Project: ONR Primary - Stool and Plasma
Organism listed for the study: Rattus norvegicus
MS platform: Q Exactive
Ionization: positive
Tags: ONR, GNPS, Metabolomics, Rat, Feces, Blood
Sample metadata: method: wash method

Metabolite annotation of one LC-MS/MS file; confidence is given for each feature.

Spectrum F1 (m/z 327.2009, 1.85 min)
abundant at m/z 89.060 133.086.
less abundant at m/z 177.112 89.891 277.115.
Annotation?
Best structure, with high confidence: heptaethylene glycol, OCCOCCOCCOCCOCCOCCOCCO (C14H30O8, [M+H]+). Likely class: Organooxygen compounds. Estimated probability 0.97.
Assigned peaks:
  m/z 177.112 C8H17O4+ (piece *CCOCCOCCOCCO)
  m/z 133.086 C6H13O3+ (piece *CCOCCOCCO)
  m/z 89.060 C4H9O2+ (piece *CCOCCO)
Chance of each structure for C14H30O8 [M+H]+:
  heptaethylene glycol, OCCOCCOCCOCCOCCOCCOCCO, p=0.97
  other, p=0.03

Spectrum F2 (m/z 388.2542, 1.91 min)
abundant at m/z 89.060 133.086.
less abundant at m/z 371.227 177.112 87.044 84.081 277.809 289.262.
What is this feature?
[M+NH4]+ of C16H34O9: Octaethylene glycol, OCCOCCOCCOCCOCCOCCOCCOCCO, or an isomer much like it. Likely class: Organooxygen compounds. Estimated probability 0.92.
Assigned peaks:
  m/z 371.227 C16H35O9+ (loss of NH3)
  m/z 177.112 C8H17O4+
  m/z 133.086 C6H13O3+
  m/z 89.060 C4H9O2+
  m/z 87.044 C4H7O2+
Chance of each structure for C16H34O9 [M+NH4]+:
  Octaethylene glycol, OCCOCCOCCOCCOCCOCCOCCOCCO, p=0.45
  other, p=0.55

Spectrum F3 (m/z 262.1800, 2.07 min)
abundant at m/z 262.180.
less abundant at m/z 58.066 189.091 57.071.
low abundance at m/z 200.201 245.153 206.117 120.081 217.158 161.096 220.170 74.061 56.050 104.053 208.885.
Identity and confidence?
Ion formula C16H24NO2+; adduct and structure open. Estimated probability 1.00.
Assigned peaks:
  m/z 262.180 precursor
  m/z 245.153 C16H21O2+ (loss of NH3)
  m/z 220.170 C14H22NO+ (loss of C2H2O)
  m/z 217.158 C15H21O+ (loss of CH3NO)
  m/z 206.117 C12H16NO2+ (loss of C4H8)
  m/z 189.091 C12H13O2+ (loss of C4H11N)
  m/z 161.096 C11H13O+ (loss of C5H11NO)
  m/z 120.081 C8H10N+ (loss of C8H14O2)
  m/z 74.061 C3H8NO+ (loss of C13H16O)
  m/z 58.066 C3H8N+
  m/z 57.071 C4H9+
  m/z 56.050 C3H6N+

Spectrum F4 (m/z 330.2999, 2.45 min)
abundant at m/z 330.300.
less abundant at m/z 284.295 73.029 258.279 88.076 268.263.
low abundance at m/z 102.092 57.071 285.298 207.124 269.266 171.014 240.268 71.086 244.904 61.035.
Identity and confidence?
Ion formula C19H40NO3+; adduct and structure open. Estimated probability 0.97.
Assigned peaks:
  m/z 330.300 precursor
  m/z 284.295 C18H38NO+ (loss of CH2O2)
  m/z 268.263 C17H34NO+ (loss of C2H6O2)
  m/z 258.279 C16H36NO+ (loss of C3H4O2)
  m/z 240.268 C16H34N+ (loss of C3H6O3)
  m/z 102.092 C5H12NO+
  m/z 88.076 C4H10NO+
  m/z 73.029 C3H5O2+
  m/z 71.086 C5H11+
  m/z 57.071 C4H9+

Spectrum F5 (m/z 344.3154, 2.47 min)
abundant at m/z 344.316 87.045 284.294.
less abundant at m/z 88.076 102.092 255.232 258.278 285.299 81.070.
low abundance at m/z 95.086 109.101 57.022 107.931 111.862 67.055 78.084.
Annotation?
Ion C20H42NO3+, likely [M+H]+ of C20H41NO3; structure open. Estimated probability 0.88.
Assigned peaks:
  m/z 344.316 precursor
  m/z 284.294 C18H38NO+ (loss of C2H4O2)
  m/z 258.278 C16H36NO+ (loss of C4H6O2)
  m/z 255.232 C16H31O2+ (loss of C4H11NO)
  m/z 109.101 C8H13+
  m/z 102.092 C5H12NO+
  m/z 95.086 C7H11+
  m/z 88.076 C4H10NO+
  m/z 87.045 C4H7O2+
  m/z 81.070 C6H9+
  m/z 67.055 C5H7+
Chance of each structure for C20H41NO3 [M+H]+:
  CCCCCCCCCCCCCCN(CCO)CCOC(C)=O (in silico), p=0.19
  other, p=0.81

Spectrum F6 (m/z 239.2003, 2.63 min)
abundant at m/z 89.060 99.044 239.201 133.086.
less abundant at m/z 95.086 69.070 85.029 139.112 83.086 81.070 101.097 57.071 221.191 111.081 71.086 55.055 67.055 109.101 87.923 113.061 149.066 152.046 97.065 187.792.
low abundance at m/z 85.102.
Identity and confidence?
Ion formula C15H27O2+; adduct and structure open. Estimated probability 1.00.
Assigned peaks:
  m/z 239.201 precursor
  m/z 221.191 C15H25O+ (loss of H2O)
  m/z 139.112 C9H15O+ (loss of C6H12O)
  m/z 113.061 C6H9O2+ (loss of C9H18)
  m/z 111.081 C7H11O+ (loss of C8H16O)
  m/z 109.101 C8H13+ (loss of C7H14O2)
  m/z 101.097 C6H13O+ (loss of C9H14O)
  m/z 99.044 C5H7O2+ (loss of C10H20)
  m/z 97.065 C6H9O+ (loss of C9H18O)
  m/z 95.086 C7H11+ (loss of C8H16O2)
  m/z 85.102 C6H13+ (loss of C9H14O2)
  m/z 85.029 C4H5O2+ (loss of C11H22)
  m/z 83.086 C6H11+ (loss of C9H16O2)
  m/z 81.070 C6H9+ (loss of C9H18O2)
  m/z 71.086 C5H11+ (loss of C10H16O2)
  m/z 69.070 C5H9+ (loss of C10H18O2)
  m/z 67.055 C5H7+ (loss of C10H20O2)
  m/z 57.071 C4H9+ (loss of C11H18O2)
  m/z 55.055 C4H7+ (loss of C11H20O2)

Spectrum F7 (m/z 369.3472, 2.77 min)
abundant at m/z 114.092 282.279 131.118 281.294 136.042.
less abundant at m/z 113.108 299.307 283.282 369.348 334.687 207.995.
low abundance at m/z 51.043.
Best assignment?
Ion C22H45N2O2+, likely [M+H]+ of C22H44N2O2; structure open. Likely class: Fatty Acyls. Estimated probability 0.91.
Assigned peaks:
  m/z 369.348 precursor
  m/z 299.307 C18H39N2O+ (loss of C4H6O)
  m/z 282.279 C18H36NO+ (loss of C4H9NO)
  m/z 131.118 C6H15N2O+
  m/z 114.092 C6H12NO+
  m/z 113.108 C6H13N2+

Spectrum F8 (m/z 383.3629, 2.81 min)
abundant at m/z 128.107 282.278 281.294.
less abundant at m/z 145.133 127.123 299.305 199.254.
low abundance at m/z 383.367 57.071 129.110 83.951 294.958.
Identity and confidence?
Ion C23H47N2O2+, likely [M+H]+ of C23H46N2O2; structure open. Likely class: Fatty Acyls. Estimated probability 0.99.
Assigned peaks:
  m/z 383.367 precursor
  m/z 299.305 C18H39N2O+ (loss of C5H8O)
  m/z 282.278 C18H36NO+ (loss of C5H11NO)
  m/z 281.294 C18H37N2+ (loss of C5H10O2)
  m/z 145.133 C7H17N2O+
  m/z 128.107 C7H14NO+
  m/z 127.123 C7H15N2+
  m/z 57.071 C4H9+

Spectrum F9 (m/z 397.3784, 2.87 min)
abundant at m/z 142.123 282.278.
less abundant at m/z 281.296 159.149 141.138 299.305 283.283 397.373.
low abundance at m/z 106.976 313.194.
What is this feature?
Ion C24H49N2O2+, likely [M+H]+ of C24H48N2O2; structure open. Likely class: Fatty Acyls. Estimated probability 0.99.
Assigned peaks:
  m/z 299.305 C18H39N2O+ (loss of C6H10O)
  m/z 282.278 C18H36NO+ (loss of C6H13NO)
  m/z 281.296 C18H37N2+ (loss of C6H12O2)
  m/z 159.149 C8H19N2O+
  m/z 142.123 C8H16NO+
  m/z 141.138 C8H17N2+
Chance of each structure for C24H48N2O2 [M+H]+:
  CCCCCCCCCCCCCCCC(=O)NCCNC(=O)CCCCC (in silico), p=0.13
  other, p=0.87

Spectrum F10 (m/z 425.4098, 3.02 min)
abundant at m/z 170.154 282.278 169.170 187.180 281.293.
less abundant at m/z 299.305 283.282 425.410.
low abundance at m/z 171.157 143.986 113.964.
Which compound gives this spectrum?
Ion C26H53N2O2+, likely [M+H]+ of C26H52N2O2; structure open. Estimated probability 0.99.
Assigned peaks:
  m/z 425.410 precursor
  m/z 299.305 C18H39N2O+ (loss of C8H14O)
  m/z 282.278 C18H36NO+ (loss of C8H17NO)
  m/z 187.180 C10H23N2O+
  m/z 170.154 C10H20NO+
  m/z 169.170 C10H21N2+
Chance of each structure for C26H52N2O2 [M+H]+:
  CCCCCCCCCCCCCCCC(=O)NCCNC(=O)CCCCCCC (in silico), p=0.20
  other, p=0.80

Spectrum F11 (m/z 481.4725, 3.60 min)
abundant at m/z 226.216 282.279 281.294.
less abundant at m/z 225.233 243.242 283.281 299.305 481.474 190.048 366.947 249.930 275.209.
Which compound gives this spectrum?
Ion C30H61N2O2+, likely [M+H]+ of C30H60N2O2; structure open. Estimated probability 0.96.
Assigned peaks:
  m/z 481.474 precursor
  m/z 299.305 C18H39N2O+ (loss of C12H22O)
  m/z 282.279 C18H36NO+ (loss of C12H25NO)
  m/z 226.216 C14H28NO+
  m/z 225.233 C14H29N2+
Chance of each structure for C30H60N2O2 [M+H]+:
  CCCCCCCCCCCCCCCC(=O)NCCNC(=O)CCCCCCCCCCC (in silico), p=0.18
  other, p=0.82

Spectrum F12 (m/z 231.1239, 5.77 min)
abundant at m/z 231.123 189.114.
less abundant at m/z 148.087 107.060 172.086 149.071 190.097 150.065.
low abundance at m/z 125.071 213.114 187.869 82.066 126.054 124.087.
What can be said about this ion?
Ion C12H15N4O+, likely [M+H]+ of C12H14N4O; structure open. Estimated probability 0.88.
Assigned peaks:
  m/z 231.123 precursor
  m/z 213.114 C12H13N4+ (loss of H2O)
  m/z 190.097 C10H12N3O+ (loss of C2H3N)
  m/z 189.114 C10H13N4+ (loss of C2H2O)
  m/z 172.086 C10H10N3+ (loss of C2H5NO)
  m/z 150.065 C7H8N3O+ (loss of C5H7N)
  m/z 149.071 C8H9N2O+ (loss of C4H6N2)
  m/z 148.087 C8H10N3+ (loss of C4H5NO)
  m/z 125.071 C6H9N2O+ (loss of C6H6N2)
  m/z 124.087 C6H10N3+ (loss of C6H5NO)
  m/z 107.060 C6H7N2+ (loss of C6H8N2O)
  m/z 82.066 C5H8N+ (loss of C7H7N3O)

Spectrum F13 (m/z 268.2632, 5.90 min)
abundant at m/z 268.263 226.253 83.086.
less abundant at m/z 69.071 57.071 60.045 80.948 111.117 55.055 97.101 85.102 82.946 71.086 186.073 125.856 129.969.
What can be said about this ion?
Ion formula C17H34NO+; adduct and structure open. Estimated probability 0.99.
Assigned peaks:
  m/z 268.263 precursor
  m/z 226.253 C15H32N+ (loss of C2H2O)
  m/z 111.117 C8H15+ (loss of C9H19NO)
  m/z 97.101 C7H13+ (loss of C10H21NO)
  m/z 85.102 C6H13+ (loss of C11H21NO)
  m/z 83.086 C6H11+ (loss of C11H23NO)
  m/z 71.086 C5H11+ (loss of C12H23NO)
  m/z 69.071 C5H9+ (loss of C12H25NO)
  m/z 60.045 C2H6NO+
  m/z 57.071 C4H9+
  m/z 55.055 C4H7+

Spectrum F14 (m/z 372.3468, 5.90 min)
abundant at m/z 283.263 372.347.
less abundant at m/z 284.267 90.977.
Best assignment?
Ion formula C22H46NO3+; adduct and structure open. Estimated probability 0.90.
Assigned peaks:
  m/z 372.347 precursor
  m/z 283.263 C18H35O2+ (loss of C4H11NO)

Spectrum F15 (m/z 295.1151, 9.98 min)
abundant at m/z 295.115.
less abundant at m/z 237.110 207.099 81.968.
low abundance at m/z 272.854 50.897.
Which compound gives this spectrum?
Ion formula C13H20NaO6+; adduct and structure open. Estimated probability 0.93.
Assigned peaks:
  m/z 295.115 precursor
  m/z 237.110 C11H18NaO4+ (loss of C2H2O2)
  m/z 207.099 C10H16NaO3+ (loss of C3H4O3)

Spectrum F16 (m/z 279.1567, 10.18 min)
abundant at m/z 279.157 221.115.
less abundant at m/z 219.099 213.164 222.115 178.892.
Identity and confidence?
Ion formula C14H24NaO4+; adduct and structure open. Estimated probability 0.93.
Assigned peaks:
  m/z 279.157 precursor
  m/z 221.115 C11H18NaO3+ (loss of C3H6O)
  m/z 219.099 C11H16NaO3+ (loss of C3H8O)

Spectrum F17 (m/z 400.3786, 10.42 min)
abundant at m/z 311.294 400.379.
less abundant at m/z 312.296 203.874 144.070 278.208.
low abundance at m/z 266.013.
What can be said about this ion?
Ion formula C24H50NO3+; adduct and structure open. Estimated probability 0.97.
Assigned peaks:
  m/z 400.379 precursor
  m/z 311.294 C20H39O2+ (loss of C4H11NO)

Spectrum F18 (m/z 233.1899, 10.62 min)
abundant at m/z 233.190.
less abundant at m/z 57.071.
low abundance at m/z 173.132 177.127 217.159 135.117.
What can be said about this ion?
Ion C16H25O+, likely [M+H]+ of C16H24O; structure open. Estimated probability 0.95.
Assigned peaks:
  m/z 233.190 precursor
  m/z 217.159 C15H21O+ (loss of CH4)
  m/z 177.127 C12H17O+ (loss of C4H8)
  m/z 173.132 C13H17+ (loss of C3H8O)
  m/z 135.117 C10H15+ (loss of C6H10O)
  m/z 57.071 C4H9+ (loss of C12H16O)
Chance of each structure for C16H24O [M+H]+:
  1-(3,5-ditert-butylphenyl)ethanone, CC(=O)c1cc(C(C)(C)C)cc(C(C)(C)C)c1, p=0.13
  other, p=0.87

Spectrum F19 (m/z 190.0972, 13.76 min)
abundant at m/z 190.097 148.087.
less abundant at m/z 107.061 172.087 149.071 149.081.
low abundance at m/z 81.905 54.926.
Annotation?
Ion formula C10H12N3O+; adduct and structure open. Estimated probability 1.00.
Assigned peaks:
  m/z 190.097 precursor
  m/z 172.087 C10H10N3+ (loss of H2O)
  m/z 149.071 C8H9N2O+ (loss of C2H3N)
  m/z 148.087 C8H10N3+ (loss of C2H2O)
  m/z 107.061 C6H7N2+ (loss of C4H5NO)
